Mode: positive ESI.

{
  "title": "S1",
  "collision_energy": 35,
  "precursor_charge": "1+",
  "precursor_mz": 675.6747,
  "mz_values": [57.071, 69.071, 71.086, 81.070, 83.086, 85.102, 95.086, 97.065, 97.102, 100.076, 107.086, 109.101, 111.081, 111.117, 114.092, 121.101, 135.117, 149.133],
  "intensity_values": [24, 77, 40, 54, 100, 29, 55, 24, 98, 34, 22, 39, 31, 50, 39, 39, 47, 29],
  "ion": ["C4H9+", "C5H9+", "C5H11+", "C6H9+", "C6H11+", "C6H13+", "C7H11+", "C6H9O+", "C7H13+", "C5H10NO+", "C8H11+", "C8H13+", "C7H11O+", "C8H15+", "C6H12NO+", "C9H13+", "C10H15+", "C11H17+"]
}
The ion is C44H87N2O2+. Confidence 1.00. tR 1385 s.

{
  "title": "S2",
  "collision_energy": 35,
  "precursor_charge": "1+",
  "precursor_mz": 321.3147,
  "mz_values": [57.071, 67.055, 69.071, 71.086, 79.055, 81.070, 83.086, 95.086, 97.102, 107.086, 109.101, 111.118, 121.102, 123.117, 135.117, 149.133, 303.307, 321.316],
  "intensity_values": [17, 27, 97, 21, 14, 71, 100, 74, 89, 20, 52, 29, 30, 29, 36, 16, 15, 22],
  "ion": ["C4H9+", "C5H7+", "C5H9+", "C5H11+", "C6H7+", "C6H9+", "C6H11+", "C7H11+", "C7H13+", "C8H11+", "C8H13+", "C8H15+", "C9H13+", "C9H15+", "C10H15+", "C11H17+", "C22H39+ (H2O lost)", "precursor"]
}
The ion is C22H41O+. Confidence 1.00. tR 1392 s.

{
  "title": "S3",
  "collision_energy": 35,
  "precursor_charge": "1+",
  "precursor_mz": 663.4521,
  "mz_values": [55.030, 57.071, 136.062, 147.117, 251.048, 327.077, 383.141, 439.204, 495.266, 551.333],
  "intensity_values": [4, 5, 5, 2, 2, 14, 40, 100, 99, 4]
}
Unknown. tR 1399 s.

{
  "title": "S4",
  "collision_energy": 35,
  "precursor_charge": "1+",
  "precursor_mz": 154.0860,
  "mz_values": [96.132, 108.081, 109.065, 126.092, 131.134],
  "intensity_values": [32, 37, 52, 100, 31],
  "ion": ["", "C7H10N+ (CH2O2 lost)", "C7H9O+ (CH3NO lost)", "C7H12NO+ (CO lost)", ""]
}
The ion is C8H12NO2+. Confidence 0.99. tR 1416 s.
Candidates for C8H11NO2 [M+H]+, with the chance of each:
  3a,4,5,6,7,7a-hexahydroisoindole-1,3-dione, O=C1NC(=O)C2CCCCC12: 12%
  5-oxo-1,2,3,6,7,8-hexahydropyrrolizine-1-carbaldehyde, O=CC1CCN2C(=O)CCC12: 3%
  other: 85%

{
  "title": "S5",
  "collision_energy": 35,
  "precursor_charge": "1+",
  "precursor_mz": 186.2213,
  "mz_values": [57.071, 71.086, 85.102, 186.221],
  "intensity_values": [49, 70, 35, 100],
  "ion": ["C4H9+", "C5H11+", "C6H13+", "precursor"]
}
The ion is C12H28N+. Class: Organonitrogen compounds. Confidence 1.00. tR 1460 s.

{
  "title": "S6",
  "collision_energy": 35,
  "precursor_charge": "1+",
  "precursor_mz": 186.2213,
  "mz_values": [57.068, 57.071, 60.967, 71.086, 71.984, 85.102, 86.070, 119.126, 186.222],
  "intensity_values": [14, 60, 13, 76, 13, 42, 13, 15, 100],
  "ion": ["", "C4H9+", "", "C5H11+", "", "C6H13+", "", "", "precursor"]
}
The ion is C12H28N+. Confidence 0.99. tR 1484 s.

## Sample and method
Organism: Homo sapiens
Acquired on: Thermo Q Exactive Orbitrap
Treatment: IL-2 and IL-15 stimulation
Material: primary NK cells from blood
Time: day 3
Project: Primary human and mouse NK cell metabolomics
